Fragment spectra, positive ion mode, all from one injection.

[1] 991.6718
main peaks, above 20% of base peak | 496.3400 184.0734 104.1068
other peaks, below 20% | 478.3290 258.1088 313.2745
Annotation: The ion is C48H101N2O14P2+. (p = 0.99). Retention 19.0 min.
Fragment ions: 478.3290 C24H49NO6P+; 184.0734 C5H15NO4P+; 104.1068 C5H14NO+

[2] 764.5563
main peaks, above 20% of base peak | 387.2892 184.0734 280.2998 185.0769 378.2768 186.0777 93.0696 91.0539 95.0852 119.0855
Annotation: [M+H]+ of PC O-36:6, C44H78NO7P (rule-based lipid annotation). Retention 57.1 min.
Fragment ions: 387.2892 C25H39O3+; 378.2768 C19H41NO4P+; 280.2998 C19H38N+; 184.0734 C5H15NO4P+; 119.0855 C9H11+; 95.0852 C7H11+; 93.0696 C7H9+; 91.0539 C7H7+

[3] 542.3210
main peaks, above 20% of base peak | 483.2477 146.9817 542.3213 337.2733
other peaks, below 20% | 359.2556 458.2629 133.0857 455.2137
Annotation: C26H50NNaO7P+; most likely C26H50NO7P as [M+Na]+. No structure assigned. Likely class: Glycerophospholipids. (p = 0.96). Retention 15.6 min.
Fragment ions: 542.3213 precursor; 483.2477 C23H41NaO7P+ (loss of C3H9N); 458.2629 C21H42NNaO6P+ (loss of C5H8O); 359.2556 C21H36NaO3+ (loss of C5H14NO4P); 337.2733 C21H37O3+; 146.9817 C2H5NaO4P+

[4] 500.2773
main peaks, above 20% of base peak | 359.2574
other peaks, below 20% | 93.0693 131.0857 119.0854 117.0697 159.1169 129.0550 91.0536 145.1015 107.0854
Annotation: lysophosphatidylethanolamine; LPE 20:5; C25H42NO7P; [M+H]+. Retention 13.6 min.
Fragment ions: 359.2574 C23H35O3+ (loss of C2H8NO4P); 159.1169 C12H15+; 145.1015 C11H13+; 131.0857 C10H11+; 129.0550 C6H9O3+; 119.0854 C9H11+; 117.0697 C9H9+; 107.0854 C8H11+; 93.0693 C7H9+; 91.0536 C7H7+

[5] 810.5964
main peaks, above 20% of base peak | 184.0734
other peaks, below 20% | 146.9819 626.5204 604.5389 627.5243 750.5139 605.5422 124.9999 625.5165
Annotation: C46H85NO8P+; most likely C46H84NO8P as [M+H]+. No structure assigned. Likely class: Glycerophospholipids. (p = 0.99). Retention 56.2 min.
Fragment ions: 184.0734 C5H15NO4P+

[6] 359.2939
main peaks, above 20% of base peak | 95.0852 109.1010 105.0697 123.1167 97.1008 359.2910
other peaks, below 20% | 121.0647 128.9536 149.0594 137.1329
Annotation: The ion is C24H39O2+. (p = 0.99). Retention 34.8 min.
Chance of each structure: 1-Phenyloctadecane-1,3-dione, CCCCCCCCCCCCCCCC(=O)CC(=O)c1ccccc1 as [M+H]+ (0.13); [(2R)-2-hydroxy-2-phenylethyl] hexadecanoate, CCCCCCCCCCCCCCCC(=O)OCC(O)c1ccccc1 as [M+H-H2O]+ (0.04); (4-ethenylphenyl) hexadecanoate, C=Cc1ccc(OC(=O)CCCCCCCCCCCCCCC)cc1 as [M+H]+ (0.03); [(Z)-2-phenylethenyl] hexadecanoate, CCCCCCCCCCCCCCCC(=O)OC=Cc1ccccc1 as [M+H]+ (in silico) (0.03); other (0.77)
Fragment ions: 359.2910 precursor; 149.0594 C9H9O2+; 137.1329 C10H17+; 123.1167 C9H15+; 121.0647 C8H9O+; 109.1010 C8H13+; 105.0697 C8H9+; 97.1008 C7H13+; 95.0852 C7H11+

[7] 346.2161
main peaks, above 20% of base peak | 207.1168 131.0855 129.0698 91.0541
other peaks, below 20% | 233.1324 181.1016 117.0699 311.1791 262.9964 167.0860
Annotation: Tentative composition C24H28NO+. (p = 0.82). Retention 16.3 min.
Fragment ions: 311.1791 C24H23+ (loss of H2O + NH3); 233.1324 C18H17+ (loss of C6H11NO); 207.1168 C16H15+ (loss of C8H13NO); 181.1016 C14H13+ (loss of C10H15NO); 167.0860 C13H11+ (loss of C11H17NO); 131.0855 C10H11+; 129.0698 C10H9+; 117.0699 C9H9+; 91.0541 C7H7+

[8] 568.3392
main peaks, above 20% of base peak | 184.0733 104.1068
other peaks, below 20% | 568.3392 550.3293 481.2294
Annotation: Level 3: LPC 22:6 | C30H50NO7P | [M+H]+. Retention 16.0 min.
Fragment ions: 568.3392 precursor; 550.3293 C30H49NO6P+ (loss of H2O); 184.0733 C5H15NO4P+; 104.1068 C5H14NO+

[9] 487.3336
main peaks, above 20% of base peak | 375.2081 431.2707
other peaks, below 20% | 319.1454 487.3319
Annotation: C30H48O3P+; most likely C30H47O3P as [M+H]+. No structure assigned. Likely class: Benzene and substituted derivatives. (p = 0.97). Retention 40.2 min.
Chance of each structure for C30H47O3P [M+H]+: CCP(=O)(Oc1ccc(C(C)(C)C)cc1C(C)(C)C)Oc1ccc(C(C)(C)C)cc1C(C)(C)C (in silico) (0.08); bis(2,4-ditert-butyl-6-methylphenyl) hydrogen phosphite, Cc1cc(C(C)(C)C)cc(C(C)(C)C)c1OP(O)Oc1c(C)cc(C(C)(C)C)cc1C(C)(C)C (0.06); bis(2,4-ditert-butylphenyl) ethyl phosphite, CCOP(Oc1ccc(C(C)(C)C)cc1C(C)(C)C)Oc1ccc(C(C)(C)C)cc1C(C)(C)C (0.04); bis(2,6-ditert-butyl-4-methylphenyl) hydrogen phosphite, Cc1cc(C(C)(C)C)c(OP(O)Oc2c(C(C)(C)C)cc(C)cc2C(C)(C)C)c(C(C)(C)C)c1 (0.04); other (0.78)
Fragment ions: 487.3319 precursor; 431.2707 C26H40O3P+ (loss of C4H8); 375.2081 C22H32O3P+ (loss of C8H16); 319.1454 C18H24O3P+ (loss of C12H24)

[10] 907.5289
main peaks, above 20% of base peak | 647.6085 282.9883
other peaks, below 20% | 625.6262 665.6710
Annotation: [M+Na]+ of PI 38:5, C47H81O13P. Another ion of the same compound would help confirm this. (p = 0.90). Retention 45.0 min.

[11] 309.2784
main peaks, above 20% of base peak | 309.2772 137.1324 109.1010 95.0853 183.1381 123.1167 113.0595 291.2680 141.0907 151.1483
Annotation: The ion is C20H37O2+. (p = 1.00). Retention 25.8 min.
Fragment ions: 309.2772 precursor; 291.2680 C20H35O+ (loss of H2O); 183.1381 C11H19O2+ (loss of C9H18); 151.1483 C11H19+ (loss of C9H18O2); 141.0907 C8H13O2+ (loss of C12H24); 137.1324 C10H17+ (loss of C10H20O2); 123.1167 C9H15+ (loss of C11H22O2); 113.0595 C6H9O2+ (loss of C14H28); 109.1010 C8H13+; 95.0853 C7H11+

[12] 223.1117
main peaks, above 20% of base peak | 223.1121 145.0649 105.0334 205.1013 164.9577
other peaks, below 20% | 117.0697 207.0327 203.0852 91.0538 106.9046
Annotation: The ion is C16H15O+. (p = 1.00). Retention 9.5 min.
Fragment ions: 223.1121 precursor; 205.1013 C16H13+ (loss of H2O); 145.0649 C10H9O+ (loss of C6H6); 117.0697 C9H9+ (loss of C7H6O); 105.0334 C7H5O+ (loss of C9H10)

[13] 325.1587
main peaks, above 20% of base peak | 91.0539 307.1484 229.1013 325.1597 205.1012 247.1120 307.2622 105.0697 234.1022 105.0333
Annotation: Tentative composition C24H21O+. (p = 0.78). Retention 15.0 min.
Fragment ions: 325.1597 precursor; 307.1484 C24H19+ (loss of H2O); 247.1120 C18H15O+ (loss of C6H6); 229.1013 C18H13+ (loss of C6H8O); 205.1012 C16H13+ (loss of C8H8O); 105.0697 C8H9+; 105.0333 C7H5O+; 91.0539 C7H7+

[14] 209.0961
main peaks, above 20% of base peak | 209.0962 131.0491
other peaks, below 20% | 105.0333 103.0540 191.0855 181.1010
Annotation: C15H13O+; most likely C15H12O as [M+H]+. No structure assigned. (p = 0.92). Retention 10.8 min.
Chance of each structure for C15H12O [M+H]+: Chalcone, O=C(C=Cc1ccccc1)c1ccccc1 (0.09); 3,3-diphenylprop-1-en-1-one, O=C=CC(c1ccccc1)c1ccccc1 (0.08); other (0.83)
Fragment ions: 209.0962 precursor; 191.0855 C15H11+ (loss of H2O); 181.1010 C14H13+ (loss of CO); 131.0491 C9H7O+ (loss of C6H6); 105.0333 C7H5O+ (loss of C8H8); 103.0540 C8H7+ (loss of C7H6O)

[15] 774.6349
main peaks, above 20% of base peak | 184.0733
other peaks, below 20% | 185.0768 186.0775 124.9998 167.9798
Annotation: Level 3: PC O-36:1 | C44H88NO7P | [M+H]+. Sum composition; the individual chains are not resolved. Retention 60.8 min.
Fragment ions: 184.0733 C5H15NO4P+; 124.9998 C2H6O4P+

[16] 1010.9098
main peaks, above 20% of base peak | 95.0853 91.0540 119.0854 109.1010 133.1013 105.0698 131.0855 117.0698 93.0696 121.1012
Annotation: Tentative composition C65H120NO6+. Retention 73.1 min.
Fragment ions: 133.1013 C10H13+; 131.0855 C10H11+; 121.1012 C9H13+; 119.0854 C9H11+; 117.0698 C9H9+; 109.1010 C8H13+; 105.0698 C8H9+; 95.0853 C7H11+; 93.0696 C7H9+; 91.0540 C7H7+

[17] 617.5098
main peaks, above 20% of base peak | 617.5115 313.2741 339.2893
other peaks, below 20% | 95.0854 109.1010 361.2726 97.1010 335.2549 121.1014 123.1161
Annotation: Tentative composition C37H70NaO5+. Retention 61.3 min.
Fragment ions: 617.5115 precursor; 361.2726 C21H38NaO3+; 339.2893 C21H39O3+; 335.2549 C19H36NaO3+; 313.2741 C19H37O3+; 123.1161 C9H15+; 121.1014 C9H13+; 109.1010 C8H13+; 97.1010 C7H13+; 95.0854 C7H11+

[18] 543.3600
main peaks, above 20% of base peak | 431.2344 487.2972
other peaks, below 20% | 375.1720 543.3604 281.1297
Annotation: C33H52O4P+; most likely C33H51O4P as [M+H]+. No structure assigned. (p = 0.91). Retention 37.8 min.
Chance of each structure for C33H51O4P [M+H]+: CCC(C)OP1(=O)Oc2c(cc(C(C)(C)C)cc2C(C)(C)C)Cc2cc(C(C)(C)C)cc(C(C)(C)C)c2O1 (0.14); other (0.86)
Fragment ions: 543.3604 precursor; 487.2972 C29H44O4P+ (loss of C4H8); 431.2344 C25H36O4P+ (loss of C8H16); 375.1720 C21H28O4P+ (loss of C12H24)

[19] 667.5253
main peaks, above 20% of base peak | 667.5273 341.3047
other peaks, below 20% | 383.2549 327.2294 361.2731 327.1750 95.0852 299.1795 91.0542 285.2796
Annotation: Tentative composition C41H72NaO5+. Retention 61.8 min.
Fragment ions: 667.5273 precursor; 383.2549 C23H36NaO3+; 361.2731 C23H37O3+; 341.3047 C21H41O3+; 327.2294 C20H32NaO2+; 285.2796 C18H37O2+; 95.0852 C7H11+; 91.0542 C7H7+

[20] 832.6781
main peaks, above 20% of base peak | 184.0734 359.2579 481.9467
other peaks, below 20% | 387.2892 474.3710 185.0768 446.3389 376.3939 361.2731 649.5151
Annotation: Lipid: PC 39:0 (C47H94NO8P, [M+H]+). Only the total of carbons and double bonds is known. Retention 62.1 min.
Fragment ions: 474.3710 C26H53NO4P+; 387.2892 C25H39O3+; 359.2579 C23H35O3+; 184.0734 C5H15NO4P+

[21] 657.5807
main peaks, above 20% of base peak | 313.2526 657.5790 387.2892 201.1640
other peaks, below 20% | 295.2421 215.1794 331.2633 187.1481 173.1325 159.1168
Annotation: The ion is C43H77O4+. Likely class: Glycerolipids. (p = 1.00). Retention 64.1 min.
Fragment ions: 657.5790 precursor; 387.2892 C25H39O3+; 331.2633 C22H35O2+; 313.2526 C22H33O+; 295.2421 C22H31+; 215.1794 C16H23+; 201.1640 C15H21+; 187.1481 C14H19+; 173.1325 C13H17+; 159.1168 C12H15+

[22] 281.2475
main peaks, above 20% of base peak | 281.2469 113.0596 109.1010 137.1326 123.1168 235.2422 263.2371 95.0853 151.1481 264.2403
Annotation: The ion is C18H33O2+. (p = 1.00). Retention 21.6 min.
Fragment ions: 281.2469 precursor; 263.2371 C18H31O+ (loss of H2O); 235.2422 C17H31+ (loss of CH2O2); 151.1481 C11H19+ (loss of C7H14O2); 137.1326 C10H17+ (loss of C8H16O2); 123.1168 C9H15+ (loss of C9H18O2); 113.0596 C6H9O2+ (loss of C12H24); 109.1010 C8H13+ (loss of C10H20O2); 95.0853 C7H11+ (loss of C11H22O2)

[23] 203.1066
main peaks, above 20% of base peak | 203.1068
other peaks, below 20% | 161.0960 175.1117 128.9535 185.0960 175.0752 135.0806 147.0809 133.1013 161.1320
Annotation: The ion is C13H15O2+. (p = 0.97). Retention 12.8 min.
Fragment ions: 203.1068 precursor; 185.0960 C13H13O+ (loss of H2O); 175.1117 C12H15O+ (loss of CO); 175.0752 C11H11O2+ (loss of C2H4); 161.0960 C11H13O+ (loss of C2H2O); 147.0809 C10H11O+ (loss of C3H4O); 135.0806 C9H11O+ (loss of C4H4O); 133.1013 C10H13+ (loss of C3H2O2)

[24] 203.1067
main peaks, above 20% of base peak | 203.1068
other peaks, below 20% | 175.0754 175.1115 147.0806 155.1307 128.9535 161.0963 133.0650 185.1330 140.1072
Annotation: Tentative composition C13H15O2+. Another ion of the same compound would help confirm this. (p = 0.64). Retention 6.4 min.
Fragment ions: 203.1068 precursor; 175.1115 C12H15O+ (loss of CO); 175.0754 C11H11O2+ (loss of C2H4); 161.0963 C11H13O+ (loss of C2H2O); 147.0806 C10H11O+ (loss of C3H4O); 133.0650 C9H9O+ (loss of C4H6O)

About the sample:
Sample origin: Homo sapiens
MS platform: LTQ Orbitrap Velos
Method: lipidomics, positive mode
Material: Calu-3 2B4 cells
Time: 0 hours
Treatment: MERS-CoV delta4b mutant infection
Data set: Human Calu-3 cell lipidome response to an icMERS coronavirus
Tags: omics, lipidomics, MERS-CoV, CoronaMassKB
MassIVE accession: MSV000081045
